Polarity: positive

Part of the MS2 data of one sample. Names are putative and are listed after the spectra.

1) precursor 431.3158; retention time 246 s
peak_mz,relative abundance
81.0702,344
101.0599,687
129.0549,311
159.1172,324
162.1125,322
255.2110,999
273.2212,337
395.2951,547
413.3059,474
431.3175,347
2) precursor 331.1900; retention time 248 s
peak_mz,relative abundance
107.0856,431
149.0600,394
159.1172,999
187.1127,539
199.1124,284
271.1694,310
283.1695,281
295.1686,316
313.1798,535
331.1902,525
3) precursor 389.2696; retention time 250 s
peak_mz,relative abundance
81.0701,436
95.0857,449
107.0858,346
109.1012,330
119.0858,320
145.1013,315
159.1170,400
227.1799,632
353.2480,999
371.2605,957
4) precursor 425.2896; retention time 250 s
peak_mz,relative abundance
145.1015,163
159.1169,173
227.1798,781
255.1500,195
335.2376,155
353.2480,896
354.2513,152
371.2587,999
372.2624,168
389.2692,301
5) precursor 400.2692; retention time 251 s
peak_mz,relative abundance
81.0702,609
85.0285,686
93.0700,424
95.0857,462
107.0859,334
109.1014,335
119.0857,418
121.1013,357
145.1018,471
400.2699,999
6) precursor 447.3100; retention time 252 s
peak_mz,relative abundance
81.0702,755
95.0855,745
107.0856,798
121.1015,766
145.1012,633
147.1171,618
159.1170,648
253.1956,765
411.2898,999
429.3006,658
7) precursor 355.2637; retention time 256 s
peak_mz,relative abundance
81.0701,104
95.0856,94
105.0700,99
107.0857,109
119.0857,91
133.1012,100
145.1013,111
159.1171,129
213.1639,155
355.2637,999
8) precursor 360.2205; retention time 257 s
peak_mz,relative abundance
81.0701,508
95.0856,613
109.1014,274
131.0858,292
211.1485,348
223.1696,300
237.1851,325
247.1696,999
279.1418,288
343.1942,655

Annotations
1 (431.3158): Composition C27H43O4+; not identified further. Class: Steroids and steroid derivatives. Estimated probability 0.99.
Peaks: 431.3175: precursor; 413.3059: C27H41O3+ (H2O lost); 395.2951: C27H39O2+ (2 H2O lost); 273.2212: C19H29O+; 255.2110: C19H27+; 159.1172: C12H15+; 129.0549: C6H9O3+; 101.0599: C5H9O2+; 81.0702: C6H9+
2 (331.1900): Composition C20H27O4+; not identified further.
Peaks: 331.1902: precursor; 313.1798: C20H25O3+ (H2O lost); 295.1686: C20H23O2+ (2 H2O lost); 283.1695: C19H23O2+ (CH4O2 lost); 271.1694: C18H23O2+ (C2H4O2 lost); 199.1124: C14H15O+; 187.1127: C13H15O+; 159.1172: C12H15+; 149.0600: C9H9O2+; 107.0856: C8H11+
Candidates, with the chance of each: 4-oxo-16-hydroxyretinoic acid, CC(C=CC1=C(C)C(=O)CCC1(C)CO)=CC=CC(C)=CC(=O)O as [M+H]+ (0.05); CC1(CO)C(O)C(=O)CC2(C)C3CCc4cocc4C3(CO)CCC12 as [M+H-H2O]+ (0.05); not listed (0.90)
3 (389.2696): Composition C24H37O4+; not identified further. Class: Steroids and steroid derivatives. Estimated probability 1.00. Co-elutes with 4, which gives this ion as a fragment: possibly formed in the source.
Peaks: 353.2480: C24H33O2+ (2 H2O lost); 227.1799: C17H23+; 159.1170: C12H15+; 145.1013: C11H13+; 119.0858: C9H11+; 109.1012: C8H13+; 107.0858: C8H11+; 95.0857: C7H11+; 81.0701: C6H9+
4 (425.2896): Composition C24H41O6+; not identified further. Class: Steroids and steroid derivatives. Estimated probability 1.00.
Peaks: 389.2692: C24H37O4+ (2 H2O lost); 371.2587: C24H35O3+ (3 H2O lost); 353.2480: C24H33O2+ (H8O4 lost); 335.2376: C24H31O+ (H10O5 lost); 227.1798: C17H23+; 159.1169: C12H15+; 145.1015: C11H13+
5 (400.2692): [M+H]+ of CAR 14:2;O2, C21H37NO6 (rule-based lipid annotation).
Peaks: 400.2699: precursor; 145.1018: C11H13+; 121.1013: C9H13+; 119.0857: C9H11+; 109.1014: C8H13+; 107.0859: C8H11+; 95.0857: C7H11+; 93.0700: C7H9+; 85.0285: C4H5O2+; 81.0702: C6H9+
6 (447.3100): Composition C27H43O5+; not identified further. Class: Steroids and steroid derivatives. Estimated probability 1.00.
Peaks: 429.3006: C27H41O4+ (H2O lost); 411.2898: C27H39O3+ (2 H2O lost); 253.1956: C19H25+; 159.1170: C12H15+; 147.1171: C11H15+; 145.1012: C11H13+; 121.1015: C9H13+; 107.0856: C8H11+; 95.0855: C7H11+; 81.0702: C6H9+
7 (355.2637): Composition C24H35O2+; not identified further. Class: Steroids and steroid derivatives. Estimated probability 1.00.
Peaks: 355.2637: precursor; 213.1639: C16H21+; 159.1171: C12H15+; 145.1013: C11H13+; 133.1012: C10H13+; 119.0857: C9H11+; 107.0857: C8H11+; 105.0700: C8H9+; 95.0856: C7H11+; 81.0701: C6H9+
8 (360.2205): Best ion formula, uncertain: C18H34NO4S+.
Peaks: 343.1942: C18H31O4S+ (NH3 lost); 279.1418: C16H23O2S+ (C2H11NO2 lost); 247.1696: C16H23O2+; 237.1851: C15H25O2+; 223.1696: C14H23O2+; 211.1485: C16H19+; 131.0858: C10H11+; 109.1014: C8H13+; 95.0856: C7H11+; 81.0701: C6H9+
